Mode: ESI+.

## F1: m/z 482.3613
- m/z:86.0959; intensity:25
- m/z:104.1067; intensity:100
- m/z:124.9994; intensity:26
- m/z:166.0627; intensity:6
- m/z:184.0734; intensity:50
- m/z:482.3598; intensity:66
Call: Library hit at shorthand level: LPC O-16:0 | C24H52NO6P | [M+H]+. Class: ether lysophosphatidylcholine. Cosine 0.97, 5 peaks. tR 774 s.
Peak formulas, by exact mass: 86.0959: C5H12N+; 104.1067: C5H14NO+; 124.9994: C2H6O4P+; 166.0627: C5H13NO3P+; 184.0734: C5H15NO4P+; 482.3598: C24H53NO6P+ precursor

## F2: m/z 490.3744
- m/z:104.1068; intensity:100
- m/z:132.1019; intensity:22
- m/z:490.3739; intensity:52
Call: Ion formula C26H52NO7+; adduct and structure open. tR 793 s.
Candidates for C26H51NO7 [M+H]+, with the chance of each: LDGCC 16:0, CCCCCCCCCCCCCCCC(=O)OCC(O)COC(OCC[N+](C)(C)C)C(=O)[O-], p=26%; something else, p=74%
Peak formulas, by exact mass: 104.1068: C5H14NO+; 132.1019: C6H14NO2+; 490.3739: C26H52NO7+ precursor

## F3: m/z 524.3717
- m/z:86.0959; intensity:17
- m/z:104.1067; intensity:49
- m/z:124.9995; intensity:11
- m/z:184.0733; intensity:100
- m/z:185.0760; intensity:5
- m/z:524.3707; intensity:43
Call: LPC 18:0, C26H54NO7P, [M+H]+; lysophosphatidylcholine by its class-specific fragments. tR 840 s.
Peak formulas, by exact mass: 86.0959: C5H12N+; 104.1067: C5H14NO+; 124.9995: C2H6O4P+; 184.0733: C5H15NO4P+; 524.3707: C26H55NO7P+ precursor

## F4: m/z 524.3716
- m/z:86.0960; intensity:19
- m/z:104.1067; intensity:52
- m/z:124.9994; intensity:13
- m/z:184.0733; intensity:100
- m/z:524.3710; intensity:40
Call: Level 3: LPC 18:0 | C26H54NO7P | [M+H]+. The spectrum gives chain length, not branching or attachment site. tR 841 s.
Peak formulas, by exact mass: 86.0960: C5H12N+; 104.1067: C5H14NO+; 124.9994: C2H6O4P+; 184.0733: C5H15NO4P+; 524.3710: C26H55NO7P+ precursor

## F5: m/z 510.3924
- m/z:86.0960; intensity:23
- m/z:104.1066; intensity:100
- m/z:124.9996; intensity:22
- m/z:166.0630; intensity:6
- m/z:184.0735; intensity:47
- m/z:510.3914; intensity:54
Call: Lipid LPC O-18:0 (C26H56NO6P, [M+H]+), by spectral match. Branching and the place of the chain on the backbone are not determined. Compound class: ether lysophosphatidylcholine. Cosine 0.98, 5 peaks. tR 855 s.
Peak formulas, by exact mass: 86.0960: C5H12N+; 104.1066: C5H14NO+; 124.9996: C2H6O4P+; 166.0630: C5H13NO3P+; 184.0735: C5H15NO4P+; 510.3914: C26H57NO6P+ precursor

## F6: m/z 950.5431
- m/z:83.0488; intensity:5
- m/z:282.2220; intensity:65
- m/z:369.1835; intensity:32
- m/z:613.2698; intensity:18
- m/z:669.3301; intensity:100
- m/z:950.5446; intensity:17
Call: Not annotated. tR 997 s.

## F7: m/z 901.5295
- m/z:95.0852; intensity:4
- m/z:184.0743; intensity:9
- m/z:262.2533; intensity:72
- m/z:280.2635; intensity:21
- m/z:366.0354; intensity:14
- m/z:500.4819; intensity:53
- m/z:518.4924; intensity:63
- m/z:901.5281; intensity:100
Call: Unknown. tR 1017 s.

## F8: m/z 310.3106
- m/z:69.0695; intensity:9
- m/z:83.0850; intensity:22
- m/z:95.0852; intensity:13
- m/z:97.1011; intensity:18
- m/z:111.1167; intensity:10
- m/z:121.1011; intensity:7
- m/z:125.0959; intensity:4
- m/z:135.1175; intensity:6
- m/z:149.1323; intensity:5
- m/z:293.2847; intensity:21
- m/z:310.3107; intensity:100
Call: Ion formula C20H40NO+; adduct and structure open. tR 1042 s.
Peak formulas, by exact mass: 69.0695: C5H9+; 83.0850: C6H11+; 95.0852: C7H11+; 97.1011: C7H13+; 111.1167: C8H15+; 121.1011: C9H13+; 125.0959: C8H13O+; 135.1175: C10H15+; 149.1323: C11H17+; 293.2847: C20H37O+ loss of NH3; 310.3107: C20H40NO+ precursor

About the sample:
Source: Montastraea cavernosa
Instrument: impact II
Preparation in this study: Syringe samples from corals extracted with solvent; LC-MS/MS on a Bruker impact II QTOF.
Material: coral syringe sample
Health: apparently healthy
Title: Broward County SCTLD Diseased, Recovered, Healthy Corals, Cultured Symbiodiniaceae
Tags: Stony Coral Tissue Loss Disease, Montastraea cavernosa, Cultured Symbiodiniaceae, Field Corals, Corals, Broward County
Accession: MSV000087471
